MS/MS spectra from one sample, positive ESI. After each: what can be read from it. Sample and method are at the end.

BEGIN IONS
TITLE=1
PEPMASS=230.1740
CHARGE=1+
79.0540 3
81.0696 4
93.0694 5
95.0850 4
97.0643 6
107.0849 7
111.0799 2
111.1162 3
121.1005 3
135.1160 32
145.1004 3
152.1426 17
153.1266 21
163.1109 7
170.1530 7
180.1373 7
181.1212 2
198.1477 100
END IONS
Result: The ion is C12H24NO3+. Likely class: Fatty Acyls. RT 444 s.

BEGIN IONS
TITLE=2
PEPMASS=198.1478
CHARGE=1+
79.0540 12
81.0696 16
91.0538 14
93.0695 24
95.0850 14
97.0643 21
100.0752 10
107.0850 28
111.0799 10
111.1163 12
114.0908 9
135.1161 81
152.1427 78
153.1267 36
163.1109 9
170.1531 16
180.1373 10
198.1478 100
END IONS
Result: The ion is C11H20NO2+. RT 444 s.

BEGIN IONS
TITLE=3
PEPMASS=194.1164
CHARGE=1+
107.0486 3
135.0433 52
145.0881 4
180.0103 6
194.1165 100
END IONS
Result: The ion is C11H16NO2+. RT 445 s.

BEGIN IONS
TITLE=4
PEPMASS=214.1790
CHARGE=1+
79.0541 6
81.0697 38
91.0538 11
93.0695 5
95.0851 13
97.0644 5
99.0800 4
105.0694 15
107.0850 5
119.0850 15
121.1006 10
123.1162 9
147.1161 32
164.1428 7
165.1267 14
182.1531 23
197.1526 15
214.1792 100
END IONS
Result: The ion is C12H24NO2+. RT 458 s.

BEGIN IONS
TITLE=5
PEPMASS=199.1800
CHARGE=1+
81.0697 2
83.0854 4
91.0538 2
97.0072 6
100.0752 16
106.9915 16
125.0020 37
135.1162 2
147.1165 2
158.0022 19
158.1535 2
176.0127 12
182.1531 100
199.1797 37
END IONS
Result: The ion is C11H23N2O+. RT 459 s.

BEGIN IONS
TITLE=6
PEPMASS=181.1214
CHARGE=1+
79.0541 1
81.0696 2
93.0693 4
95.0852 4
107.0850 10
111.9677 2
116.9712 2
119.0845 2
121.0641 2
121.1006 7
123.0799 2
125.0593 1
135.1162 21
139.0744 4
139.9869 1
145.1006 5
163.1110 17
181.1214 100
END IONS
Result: C11H16O2, seen as [M+H]+. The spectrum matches Dihydroactinidiolide, CC1(C)CCCC2(C)OC(=O)C=C12 (MSI level 2). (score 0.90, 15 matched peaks). RT 467 s.

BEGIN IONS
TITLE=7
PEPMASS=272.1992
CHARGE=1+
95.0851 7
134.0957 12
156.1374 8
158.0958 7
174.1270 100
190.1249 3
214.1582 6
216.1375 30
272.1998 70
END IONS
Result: Ion C18H26NO+, likely [M+H]+ of C18H25NO; structure open. RT 469 s.

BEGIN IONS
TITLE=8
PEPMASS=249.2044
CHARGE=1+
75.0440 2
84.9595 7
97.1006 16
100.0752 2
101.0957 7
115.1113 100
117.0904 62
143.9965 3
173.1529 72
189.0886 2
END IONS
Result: The ion is C13H29O4+. RT 478 s.

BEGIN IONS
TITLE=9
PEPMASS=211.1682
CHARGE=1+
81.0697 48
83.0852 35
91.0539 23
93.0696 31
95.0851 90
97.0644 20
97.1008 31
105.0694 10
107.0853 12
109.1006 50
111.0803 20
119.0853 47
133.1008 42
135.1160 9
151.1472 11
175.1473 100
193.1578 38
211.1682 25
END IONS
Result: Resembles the [M+H-H2O]+ spectrum of 3-hydroxylauric acid (CCCCCCCCCC(O)CC(=O)O, m/z 199.1693); the precursor differs by +C. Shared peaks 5, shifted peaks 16. Ion formula C13H23O2+. The scaffold is a hypothesis. RT 484 s.

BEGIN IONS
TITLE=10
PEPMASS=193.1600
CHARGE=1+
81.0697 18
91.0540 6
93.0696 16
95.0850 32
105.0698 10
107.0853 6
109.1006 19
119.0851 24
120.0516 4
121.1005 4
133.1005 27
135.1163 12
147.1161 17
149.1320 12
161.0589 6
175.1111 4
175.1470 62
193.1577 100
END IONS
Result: The ion is C13H21O+. RT 486 s.

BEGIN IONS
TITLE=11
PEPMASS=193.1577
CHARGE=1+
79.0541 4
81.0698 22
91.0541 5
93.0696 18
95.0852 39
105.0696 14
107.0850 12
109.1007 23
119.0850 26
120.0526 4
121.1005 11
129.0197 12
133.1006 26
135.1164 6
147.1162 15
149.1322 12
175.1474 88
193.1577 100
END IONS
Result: The ion is C13H21O+. Possibly formed in the source. RT 491 s.

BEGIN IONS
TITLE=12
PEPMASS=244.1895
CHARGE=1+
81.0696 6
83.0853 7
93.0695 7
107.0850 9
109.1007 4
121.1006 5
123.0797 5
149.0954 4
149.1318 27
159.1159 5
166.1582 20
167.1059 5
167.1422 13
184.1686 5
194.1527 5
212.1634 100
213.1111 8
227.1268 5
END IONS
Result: Ion C13H26NO3+, likely [M+H]+ of C13H25NO3; structure open. RT 495 s.

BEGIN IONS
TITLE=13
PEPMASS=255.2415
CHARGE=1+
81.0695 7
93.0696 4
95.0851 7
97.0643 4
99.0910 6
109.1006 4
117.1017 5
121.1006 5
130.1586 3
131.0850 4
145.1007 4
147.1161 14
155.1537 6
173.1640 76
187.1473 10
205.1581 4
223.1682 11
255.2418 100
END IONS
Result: The ion is C15H31N2O+. RT 496 s.
Possible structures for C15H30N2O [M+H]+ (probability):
cyclohexyl N,N-dibutylcarbamimidate, CCCCN(CCCC)C(=N)OC1CCCCC1: 0.20
not listed: 0.80

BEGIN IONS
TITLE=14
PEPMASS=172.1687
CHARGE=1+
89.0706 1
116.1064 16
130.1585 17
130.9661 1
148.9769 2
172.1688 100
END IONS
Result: Ion C10H22NO+, likely [M+H]+ of C10H21NO; structure open. RT 499 s.
Possible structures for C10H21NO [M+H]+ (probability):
N,N-Dibutylacetamide, CCCCN(CCCC)C(C)=O: 0.17
not listed: 0.83

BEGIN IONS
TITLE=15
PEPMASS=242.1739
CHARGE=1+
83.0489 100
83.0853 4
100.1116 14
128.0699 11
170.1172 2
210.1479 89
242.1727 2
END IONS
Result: The ion is C13H24NO3+. RT 500 s.

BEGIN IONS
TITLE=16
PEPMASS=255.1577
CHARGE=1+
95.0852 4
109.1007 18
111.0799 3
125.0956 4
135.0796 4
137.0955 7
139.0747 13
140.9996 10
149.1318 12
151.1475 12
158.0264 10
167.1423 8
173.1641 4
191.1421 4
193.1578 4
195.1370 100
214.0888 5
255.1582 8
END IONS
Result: Ion C14H23O4+, likely [M+H]+ of C14H22O4; structure open. RT 502 s.

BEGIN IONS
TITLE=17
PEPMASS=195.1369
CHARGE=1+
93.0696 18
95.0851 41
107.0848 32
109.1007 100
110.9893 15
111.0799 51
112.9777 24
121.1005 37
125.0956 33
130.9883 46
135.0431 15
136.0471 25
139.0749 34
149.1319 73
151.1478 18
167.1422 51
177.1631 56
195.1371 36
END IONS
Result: The ion is C12H19O2+. RT 504 s.

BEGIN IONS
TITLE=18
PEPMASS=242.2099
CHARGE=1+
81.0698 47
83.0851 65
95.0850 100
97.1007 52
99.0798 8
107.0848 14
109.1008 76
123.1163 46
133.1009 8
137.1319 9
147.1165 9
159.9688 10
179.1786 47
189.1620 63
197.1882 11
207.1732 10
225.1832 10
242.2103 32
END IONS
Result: The ion is C14H28NO2+. RT 506 s.

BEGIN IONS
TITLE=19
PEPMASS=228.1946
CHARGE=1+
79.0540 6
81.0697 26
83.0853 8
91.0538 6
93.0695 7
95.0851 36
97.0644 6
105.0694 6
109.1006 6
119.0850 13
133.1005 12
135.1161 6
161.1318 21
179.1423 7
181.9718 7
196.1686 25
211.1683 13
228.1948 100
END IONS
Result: Ion C13H26NO2+, likely [M+H]+ of C13H25NO2; structure open. RT 510 s.

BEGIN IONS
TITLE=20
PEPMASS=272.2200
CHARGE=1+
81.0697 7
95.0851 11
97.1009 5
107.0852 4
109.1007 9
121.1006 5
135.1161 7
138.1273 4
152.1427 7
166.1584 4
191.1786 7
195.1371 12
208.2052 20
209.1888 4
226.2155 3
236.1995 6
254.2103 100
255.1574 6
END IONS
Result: Ion C15H30NO3+, likely [M+H]+ of C15H29NO3; structure open. RT 527 s.
Possible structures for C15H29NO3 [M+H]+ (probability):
15-amino-15-oxopentadecanoic acid, NC(=O)CCCCCCCCCCCCCC(=O)O (in silico): 0.16
not listed: 0.84

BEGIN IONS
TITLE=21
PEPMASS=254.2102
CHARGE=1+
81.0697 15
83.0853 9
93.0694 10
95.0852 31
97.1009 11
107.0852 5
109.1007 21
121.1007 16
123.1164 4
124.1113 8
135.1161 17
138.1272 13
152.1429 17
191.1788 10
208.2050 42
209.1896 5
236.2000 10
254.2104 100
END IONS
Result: The ion is C15H28NO2+. RT 527 s.

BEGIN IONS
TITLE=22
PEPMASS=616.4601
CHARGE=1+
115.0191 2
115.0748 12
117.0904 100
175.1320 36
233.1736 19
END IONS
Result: PPG (10), CC(O)COC(C)COC(C)COC(C)COC(C)COC(C)COC(C)COC(C)COC(C)COC(C)CO or a close isomer (C30H62O11, [M+NH4]+). RT 540 s.
Possible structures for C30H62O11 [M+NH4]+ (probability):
PPG (10), CC(O)COC(C)COC(C)COC(C)COC(C)COC(C)COC(C)COC(C)COC(C)COC(C)CO: 0.47
CC(O)COC(C)COC(C)COC(C)COC(C)COCC(C)OCC(C)OCC(C)OCC(C)OCC(C)O: 0.10
not listed: 0.43

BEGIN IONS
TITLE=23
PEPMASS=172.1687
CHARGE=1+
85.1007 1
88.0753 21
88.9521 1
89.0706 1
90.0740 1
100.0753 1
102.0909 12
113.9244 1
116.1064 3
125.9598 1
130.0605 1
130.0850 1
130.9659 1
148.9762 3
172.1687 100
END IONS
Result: Ion C10H22NO+, likely [M+H]+ of C10H21NO; structure open. RT 540 s.
Possible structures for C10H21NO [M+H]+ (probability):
Decanamide, CCCCCCCCCC(N)=O: 0.12
N,N-Dimethyloctanamide, CCCCCCCC(=O)N(C)C: 0.07
not listed: 0.81

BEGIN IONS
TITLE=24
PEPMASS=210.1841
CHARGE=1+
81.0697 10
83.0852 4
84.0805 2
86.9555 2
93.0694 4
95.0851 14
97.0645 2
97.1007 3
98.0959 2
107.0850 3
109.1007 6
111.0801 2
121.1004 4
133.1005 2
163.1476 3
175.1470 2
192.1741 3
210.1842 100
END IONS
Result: The ion is C13H24NO+. RT 543 s.

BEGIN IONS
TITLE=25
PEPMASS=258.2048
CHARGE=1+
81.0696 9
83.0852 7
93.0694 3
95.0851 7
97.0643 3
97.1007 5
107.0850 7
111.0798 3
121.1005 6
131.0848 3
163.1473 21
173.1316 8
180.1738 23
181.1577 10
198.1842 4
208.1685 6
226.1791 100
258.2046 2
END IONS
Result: The ion is C14H28NO3+. RT 545 s.

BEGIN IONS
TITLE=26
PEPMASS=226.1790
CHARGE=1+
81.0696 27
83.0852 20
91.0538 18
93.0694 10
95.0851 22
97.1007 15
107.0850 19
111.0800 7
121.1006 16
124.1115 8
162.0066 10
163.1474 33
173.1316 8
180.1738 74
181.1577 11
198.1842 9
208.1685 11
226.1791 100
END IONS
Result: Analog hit: Brassylic acid | O=C(O)CCCCCCCCCCCC(=O)O | [M+H-H2O]+ | delta -0.9840 | +HN -O. 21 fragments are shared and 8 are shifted. That gives C13H24NO2+. The scaffold is a hypothesis. May be an in-source fragment of scan 25. RT 545 s.

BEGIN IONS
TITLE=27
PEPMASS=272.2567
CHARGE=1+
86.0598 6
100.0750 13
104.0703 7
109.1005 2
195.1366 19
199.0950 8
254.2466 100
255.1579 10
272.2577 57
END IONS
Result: Ion C16H34NO2+, likely [M+H]+ of C16H33NO2; structure open. RT 546 s.
Possible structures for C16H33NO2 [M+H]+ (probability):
CCCCCCCCCCCCN1CCOC(O)C1 (in silico): 0.11
not listed: 0.89

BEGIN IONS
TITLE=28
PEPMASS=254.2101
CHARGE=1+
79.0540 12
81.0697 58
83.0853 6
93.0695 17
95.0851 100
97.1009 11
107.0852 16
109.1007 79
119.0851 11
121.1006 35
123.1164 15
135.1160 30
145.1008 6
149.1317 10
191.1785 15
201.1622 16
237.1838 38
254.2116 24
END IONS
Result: The ion is C15H28NO2+. RT 557 s.

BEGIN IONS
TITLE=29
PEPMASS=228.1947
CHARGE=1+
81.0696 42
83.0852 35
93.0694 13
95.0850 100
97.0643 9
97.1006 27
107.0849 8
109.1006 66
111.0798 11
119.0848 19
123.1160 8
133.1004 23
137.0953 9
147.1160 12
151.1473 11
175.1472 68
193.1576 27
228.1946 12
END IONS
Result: The ion is C13H26NO2+. RT 558 s.

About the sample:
Source given for the study: environmental samples
Instrument: Q Exactive
Run details: setting: Amazon rain-forest soil; method: C18 reverse phase, positive mode, Q Exactive; extract: solid phase extraction (PPL), methanol; material: soil dissolved organic matter
Data set: Soil DOM
Accession: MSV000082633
